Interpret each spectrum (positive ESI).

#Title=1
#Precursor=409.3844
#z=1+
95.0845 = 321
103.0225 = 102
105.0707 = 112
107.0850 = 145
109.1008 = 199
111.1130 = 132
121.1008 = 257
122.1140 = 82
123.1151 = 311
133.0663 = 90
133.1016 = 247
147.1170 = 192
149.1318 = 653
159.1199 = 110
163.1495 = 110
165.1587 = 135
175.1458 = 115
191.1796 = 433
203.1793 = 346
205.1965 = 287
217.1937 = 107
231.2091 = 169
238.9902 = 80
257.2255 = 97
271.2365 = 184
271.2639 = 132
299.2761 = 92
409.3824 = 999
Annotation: The ion is C30H49+. tR 608 s.
Possible structures (probability): Dammarenediol II, CC(C)=CCCC(C)(O)C1CCC2(C)C1CCC1C3(C)CCC(O)C(C)(C)C3CCC12C as [M+H-2H2O]+: 0.08; 3-Epilupeol, C=C(C)C1CCC2(C)CCC3(C)C(CCC4C5(C)CCC(O)C(C)(C)C5CCC43C)C12 as [M+H-H2O]+: 0.04; not listed: 0.88
Assigned peaks: 95.0845: C7H11+; 107.0850: C8H11+; 109.1008: C8H13+; 121.1008: C9H13+; 133.1016: C10H13+; 147.1170: C11H15+; 149.1318: C11H17+; 191.1796: C14H23+; 203.1793: C15H23+; 217.1937: C16H25+; 231.2091: C17H27+; 257.2255: C19H29+; 409.3824: precursor

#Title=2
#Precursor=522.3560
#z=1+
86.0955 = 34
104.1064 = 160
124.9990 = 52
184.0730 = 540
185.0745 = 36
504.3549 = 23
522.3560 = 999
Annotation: Lipid: LPC 18:1 (C26H52NO7P, [M+H]+). tR 360 s.
Assigned peaks: 86.0955: C5H12N+; 104.1064: C5H14NO+; 124.9990: C2H6O4P+; 184.0730: C5H15NO4P+; 522.3560: precursor

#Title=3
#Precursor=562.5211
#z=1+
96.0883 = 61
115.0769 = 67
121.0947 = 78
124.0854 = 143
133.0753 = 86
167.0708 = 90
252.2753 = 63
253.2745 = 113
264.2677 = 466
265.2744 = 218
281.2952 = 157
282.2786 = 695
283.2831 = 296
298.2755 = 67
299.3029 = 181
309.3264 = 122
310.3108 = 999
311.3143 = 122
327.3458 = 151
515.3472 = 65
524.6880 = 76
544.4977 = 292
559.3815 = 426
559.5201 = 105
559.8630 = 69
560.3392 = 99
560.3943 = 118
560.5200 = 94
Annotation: Level 3: Cer 18:1;O2/18:2 | C36H67NO3 | [M+H]+. tR 568 s.
Assigned peaks: 264.2677: C18H34N+; 282.2786: C18H36NO+

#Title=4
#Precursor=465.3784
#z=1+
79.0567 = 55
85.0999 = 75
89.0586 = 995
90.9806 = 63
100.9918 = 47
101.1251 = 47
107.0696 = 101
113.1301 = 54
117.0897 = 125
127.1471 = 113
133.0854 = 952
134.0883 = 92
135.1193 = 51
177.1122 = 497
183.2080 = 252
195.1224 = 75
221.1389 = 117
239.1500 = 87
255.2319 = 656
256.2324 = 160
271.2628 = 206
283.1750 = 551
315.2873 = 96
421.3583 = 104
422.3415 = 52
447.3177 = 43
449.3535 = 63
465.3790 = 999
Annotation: Ion C25H53O7+, likely [M+H]+ of C25H52O7; structure open. Class: Organooxygen compounds. tR 417 s.
Possible structures for C25H52O7 [M+H]+ (probability): CCCCCCCCCCCCCOCCOCCOCCOCCOCCOCCO: 0.26; CC(C)CCCCCCCCCCOCCOCCOCCOCCOCCOCCO: 0.04; not listed: 0.70
Assigned peaks: 85.0999: C6H13+; 107.0696: C4H11O3+; 117.0897: C6H13O2+; 127.1471: C9H19+; 195.1224: C8H19O5+; 271.2628: C17H35O2+; 283.1750: C12H27O7+; 315.2873: C19H39O3+; 465.3790: precursor

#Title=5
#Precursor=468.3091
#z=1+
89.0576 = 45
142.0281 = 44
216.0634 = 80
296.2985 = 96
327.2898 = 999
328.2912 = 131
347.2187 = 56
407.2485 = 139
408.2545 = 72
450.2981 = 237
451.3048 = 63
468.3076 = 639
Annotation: Fragments are those of a lysophosphatidylethanolamine. Mass fits LPE 17:0, C22H46NO7P, as [M+H]+. The spectrum gives chain length, not branching or attachment site. tR 366 s.

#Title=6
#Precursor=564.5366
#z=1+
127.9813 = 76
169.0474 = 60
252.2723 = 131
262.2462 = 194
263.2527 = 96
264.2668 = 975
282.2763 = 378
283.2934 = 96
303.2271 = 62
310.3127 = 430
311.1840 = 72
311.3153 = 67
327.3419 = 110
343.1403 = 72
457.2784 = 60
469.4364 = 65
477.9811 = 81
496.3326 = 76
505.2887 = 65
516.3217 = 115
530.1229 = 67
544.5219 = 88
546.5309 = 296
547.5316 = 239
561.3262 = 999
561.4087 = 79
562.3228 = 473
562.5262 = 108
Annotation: Cer 18:1;O2/18:1, C36H69NO3, [M+H]+; ceramide by its class-specific fragments. Double-bond positions are not determined. tR 597 s.
Assigned peaks: 264.2668: C18H34N+

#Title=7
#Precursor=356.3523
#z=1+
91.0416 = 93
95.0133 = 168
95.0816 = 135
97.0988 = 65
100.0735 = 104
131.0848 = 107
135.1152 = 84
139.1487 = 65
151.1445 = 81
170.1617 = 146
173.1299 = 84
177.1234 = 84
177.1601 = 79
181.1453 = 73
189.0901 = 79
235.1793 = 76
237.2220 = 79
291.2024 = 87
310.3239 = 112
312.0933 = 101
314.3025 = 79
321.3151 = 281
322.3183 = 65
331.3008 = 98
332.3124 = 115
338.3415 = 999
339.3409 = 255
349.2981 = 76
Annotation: The ion is C22H46NO2+. tR 426 s.
Assigned peaks: 321.3151: C22H41O+ loss of H2O + NH3; 338.3415: C22H44NO+ loss of H2O

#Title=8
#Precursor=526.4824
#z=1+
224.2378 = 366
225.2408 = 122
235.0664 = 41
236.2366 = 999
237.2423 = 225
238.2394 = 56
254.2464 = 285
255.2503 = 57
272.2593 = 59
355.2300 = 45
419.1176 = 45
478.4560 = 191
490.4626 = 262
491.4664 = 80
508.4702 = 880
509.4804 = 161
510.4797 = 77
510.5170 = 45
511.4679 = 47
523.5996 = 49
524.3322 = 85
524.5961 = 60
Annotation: The ion is C32H64NO4+. tR 539 s.
Assigned peaks: 236.2366: C16H30N+; 254.2464: C16H32NO+; 508.4702: C32H62NO3+ loss of H2O

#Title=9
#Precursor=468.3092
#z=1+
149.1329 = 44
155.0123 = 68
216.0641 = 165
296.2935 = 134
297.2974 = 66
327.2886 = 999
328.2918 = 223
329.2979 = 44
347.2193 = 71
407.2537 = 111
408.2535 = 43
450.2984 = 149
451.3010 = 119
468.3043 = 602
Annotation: [M+H]+ of LPE 17:0, C22H46NO7P (rule-based lipid annotation). tR 365 s.
Assigned peaks: 149.1329: C11H17+; 296.2935: C19H38NO+; 327.2886: C20H39O3+; 407.2537: C20H40O6P+ loss of C2H7NO; 468.3043: precursor

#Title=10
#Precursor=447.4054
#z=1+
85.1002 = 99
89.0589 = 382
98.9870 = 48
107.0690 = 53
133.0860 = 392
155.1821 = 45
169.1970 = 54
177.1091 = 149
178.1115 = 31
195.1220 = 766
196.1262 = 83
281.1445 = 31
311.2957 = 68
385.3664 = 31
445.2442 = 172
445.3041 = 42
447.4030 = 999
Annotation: Ion C26H55O5+, likely [M+H]+ of C26H54O5; structure open. tR 512 s.
Possible structures for C26H54O5 [M+H]+ (probability): 2-[2-[2-(2-octadecoxyethoxy)ethoxy]ethoxy]ethanol, CCCCCCCCCCCCCCCCCCOCCOCCOCCOCCO: 0.49; not listed: 0.51
Assigned peaks: 85.1002: C6H13+; 107.0690: C4H11O3+; 195.1220: C8H19O5+; 385.3664: C24H49O3+ loss of C2H6O2; 447.4030: precursor

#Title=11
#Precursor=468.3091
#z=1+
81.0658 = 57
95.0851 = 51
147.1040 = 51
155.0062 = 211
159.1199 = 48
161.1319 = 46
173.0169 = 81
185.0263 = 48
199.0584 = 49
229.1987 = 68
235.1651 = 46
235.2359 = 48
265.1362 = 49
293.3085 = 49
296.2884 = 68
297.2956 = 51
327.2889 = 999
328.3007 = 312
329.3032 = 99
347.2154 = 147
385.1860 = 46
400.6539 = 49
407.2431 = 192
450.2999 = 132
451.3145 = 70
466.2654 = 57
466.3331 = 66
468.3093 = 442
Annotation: lysophosphatidylethanolamine; LPE 17:0; C22H46NO7P; [M+H]+. Branching and the place of the chain on the backbone are not determined. tR 362 s.
Assigned peaks: 95.0851: C7H11+; 161.1319: C12H17+; 327.2889: C20H39O3+; 468.3093: precursor

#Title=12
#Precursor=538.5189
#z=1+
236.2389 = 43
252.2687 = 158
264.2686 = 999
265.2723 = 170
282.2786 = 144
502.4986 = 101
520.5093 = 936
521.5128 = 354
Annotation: Cer 18:1;O2/16:0, C34H67NO3, [M+H]+; ceramide by its class-specific fragments. tR 593 s.
Assigned peaks: 282.2786: C18H36NO+

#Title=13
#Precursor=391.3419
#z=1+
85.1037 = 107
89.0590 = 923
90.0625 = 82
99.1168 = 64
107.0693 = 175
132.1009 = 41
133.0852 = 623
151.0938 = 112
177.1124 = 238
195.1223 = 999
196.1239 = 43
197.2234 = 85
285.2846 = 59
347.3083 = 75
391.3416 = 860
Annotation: Ion C22H47O5+, likely [M+H]+ of C22H46O5; structure open. Class: Organooxygen compounds. tR 440 s.
Possible structures for C22H46O5 [M+H]+ (probability): 2-[2-[2-(2-tetradecoxyethoxy)ethoxy]ethoxy]ethanol, CCCCCCCCCCCCCCOCCOCCOCCOCCO: 0.48; not listed: 0.52
Assigned peaks: 99.1168: C7H15+; 107.0693: C4H11O3+; 195.1223: C8H19O5+; 391.3416: precursor

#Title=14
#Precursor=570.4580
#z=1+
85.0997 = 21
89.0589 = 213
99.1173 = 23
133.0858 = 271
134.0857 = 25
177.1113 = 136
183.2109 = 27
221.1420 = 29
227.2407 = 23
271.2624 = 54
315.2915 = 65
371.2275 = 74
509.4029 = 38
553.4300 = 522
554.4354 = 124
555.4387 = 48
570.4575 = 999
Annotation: Ion C29H64NO9+, likely [M+NH4]+ of C29H60O9; structure open. Class: Organooxygen compounds. tR 414 s.
Possible structures for C29H60O9 [M+NH4]+ (probability): CCCCCCCCCCCCCOCCOCCOCCOCCOCCOCCOCCOCCO: 0.33; CC(C)CCCCCCCCCCOCCOCCOCCOCCOCCOCCOCCOCCO: 0.07; not listed: 0.60
Assigned peaks: 89.0589: C4H9O2+; 99.1173: C7H15+; 133.0858: C6H13O3+; 177.1113: C8H17O4+; 183.2109: C13H27+; 271.2624: C17H35O2+; 371.2275: C16H35O9+; 509.4029: C27H57O8+ loss of C2H7NO; 553.4300: C29H61O9+ loss of NH3; 570.4575: precursor

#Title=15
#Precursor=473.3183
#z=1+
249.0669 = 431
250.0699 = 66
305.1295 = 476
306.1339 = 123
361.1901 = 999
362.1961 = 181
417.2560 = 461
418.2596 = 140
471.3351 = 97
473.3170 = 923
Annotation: Ion C29H46O3P+, likely [M+H]+ of C29H45O3P; structure open. Class: Benzene and substituted derivatives. tR 501 s.
Possible structures for C29H45O3P [M+H]+ (probability): CC(C)(C)c1ccc(OP(C)(=O)Oc2ccc(C(C)(C)C)cc2C(C)(C)C)c(C(C)(C)C)c1: 0.25; bis(2,4-ditert-butylphenyl) methyl phosphite, COP(Oc1ccc(C(C)(C)C)cc1C(C)(C)C)Oc1ccc(C(C)(C)C)cc1C(C)(C)C: 0.14; Cc1cc(C(C)(C)C)c(OP(O)Oc2ccc(C(C)(C)C)cc2C(C)(C)C)c(C(C)(C)C)c1: 0.11; not listed: 0.50
Assigned peaks: 249.0669: C13H14O3P+; 305.1295: C17H22O3P+; 361.1901: C21H30O3P+; 473.3170: precursor

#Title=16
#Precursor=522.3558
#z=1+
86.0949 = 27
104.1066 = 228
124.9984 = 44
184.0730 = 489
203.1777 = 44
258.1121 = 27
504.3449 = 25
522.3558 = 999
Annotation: Level 3: LPC 18:1 | C26H52NO7P | [M+H]+. Double-bond position and branching are not determined. tR 361 s.
Assigned peaks: 104.1066: C5H14NO+; 124.9984: C2H6O4P+; 184.0730: C5H15NO4P+; 203.1777: C15H23+; 522.3558: precursor

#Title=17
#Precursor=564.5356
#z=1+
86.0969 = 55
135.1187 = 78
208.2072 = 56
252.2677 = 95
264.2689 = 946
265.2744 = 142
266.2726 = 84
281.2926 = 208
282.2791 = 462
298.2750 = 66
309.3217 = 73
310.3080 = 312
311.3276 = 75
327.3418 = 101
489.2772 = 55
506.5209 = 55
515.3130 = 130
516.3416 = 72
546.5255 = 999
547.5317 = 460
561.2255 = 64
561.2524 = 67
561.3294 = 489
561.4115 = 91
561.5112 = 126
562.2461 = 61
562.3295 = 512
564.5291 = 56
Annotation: ceramide; Cer 18:1;O2/18:1; C36H69NO3; [M+H]+. tR 596 s.
Assigned peaks: 252.2677: C17H34N+; 282.2791: C18H36NO+; 564.5291: precursor

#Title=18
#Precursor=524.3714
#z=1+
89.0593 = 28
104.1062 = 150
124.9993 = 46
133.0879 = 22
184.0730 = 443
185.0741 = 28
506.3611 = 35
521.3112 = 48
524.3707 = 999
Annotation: Level 3: LPC 18:0 | C26H54NO7P | [M+H]+. tR 387 s.
Assigned peaks: 104.1062: C5H14NO+; 124.9993: C2H6O4P+; 184.0730: C5H15NO4P+; 524.3707: precursor

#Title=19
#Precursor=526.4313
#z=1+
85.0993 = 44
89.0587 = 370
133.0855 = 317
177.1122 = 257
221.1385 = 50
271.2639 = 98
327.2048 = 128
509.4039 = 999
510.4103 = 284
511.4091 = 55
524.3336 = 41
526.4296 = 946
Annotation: Ion C27H60NO8+, likely [M+NH4]+ of C27H56O8; structure open. Class: Organooxygen compounds. tR 416 s.
Possible structures for C27H56O8 [M+NH4]+ (probability): CCCCCCCCCCCCCOCCOCCOCCOCCOCCOCCOCCO: 0.23; CC(C)CCCCCCCCCCOCCOCCOCCOCCOCCOCCOCCO: 0.16; not listed: 0.61
Assigned peaks: 509.4039: C27H57O8+ loss of NH3; 526.4296: precursor

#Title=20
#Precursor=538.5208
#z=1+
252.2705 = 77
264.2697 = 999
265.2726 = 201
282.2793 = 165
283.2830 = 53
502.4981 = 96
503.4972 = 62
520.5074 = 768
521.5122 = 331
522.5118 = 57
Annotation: [M+H]+ of Cer 34:1;O2, C34H67NO3; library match, given at the level the spectrum supports. Only the total of carbons and double bonds is known. tR 592 s.
Assigned peaks: 502.4981: C34H64NO+ loss of 2 H2O; 520.5074: C34H66NO2+ loss of H2O

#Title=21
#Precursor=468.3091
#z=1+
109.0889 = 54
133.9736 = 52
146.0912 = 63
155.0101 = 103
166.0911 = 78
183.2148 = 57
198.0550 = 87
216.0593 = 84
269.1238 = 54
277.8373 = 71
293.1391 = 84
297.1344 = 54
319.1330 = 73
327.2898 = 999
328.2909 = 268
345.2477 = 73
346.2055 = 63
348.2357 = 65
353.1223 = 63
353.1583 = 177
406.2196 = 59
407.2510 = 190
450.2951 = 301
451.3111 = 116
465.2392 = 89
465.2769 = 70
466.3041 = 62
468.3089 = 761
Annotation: Lipid: LPE 17:0 (C22H46NO7P, [M+H]+). tR 362 s.
Assigned peaks: 155.0101: C3H8O5P+; 450.2951: C22H45NO6P+ loss of H2O; 468.3089: precursor

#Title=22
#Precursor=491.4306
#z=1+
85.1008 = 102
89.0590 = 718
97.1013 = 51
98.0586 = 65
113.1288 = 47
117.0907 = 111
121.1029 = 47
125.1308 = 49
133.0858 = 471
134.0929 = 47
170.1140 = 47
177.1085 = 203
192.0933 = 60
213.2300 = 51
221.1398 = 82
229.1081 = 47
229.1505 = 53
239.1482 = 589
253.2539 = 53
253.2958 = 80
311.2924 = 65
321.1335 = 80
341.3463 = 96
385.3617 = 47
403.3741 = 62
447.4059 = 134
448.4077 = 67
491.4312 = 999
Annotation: Ion C28H59O6+, likely [M+H]+ of C28H58O6; structure open. Class: Organooxygen compounds. tR 511 s.
Possible structures for C28H58O6 [M+H]+ (probability): 2-[2-[2-[2-(2-octadecoxyethoxy)ethoxy]ethoxy]ethoxy]ethanol, CCCCCCCCCCCCCCCCCCOCCOCCOCCOCCOCCO: 0.46; not listed: 0.54
Assigned peaks: 85.1008: C6H13+; 97.1013: C7H13+; 117.0907: C6H13O2+; 239.1482: C10H23O6+; 491.4312: precursor

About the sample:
Species: Homo sapiens
MS platform: maXis impact HD
Preparation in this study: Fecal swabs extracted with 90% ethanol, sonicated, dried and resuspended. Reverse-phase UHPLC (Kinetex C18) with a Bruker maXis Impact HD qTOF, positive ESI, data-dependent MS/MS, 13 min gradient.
Extract: 90% ethanol-water
Material: stool (fecal swab)
Method: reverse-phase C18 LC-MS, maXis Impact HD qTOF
Project: American Gut Phase 1 - Metabolomics
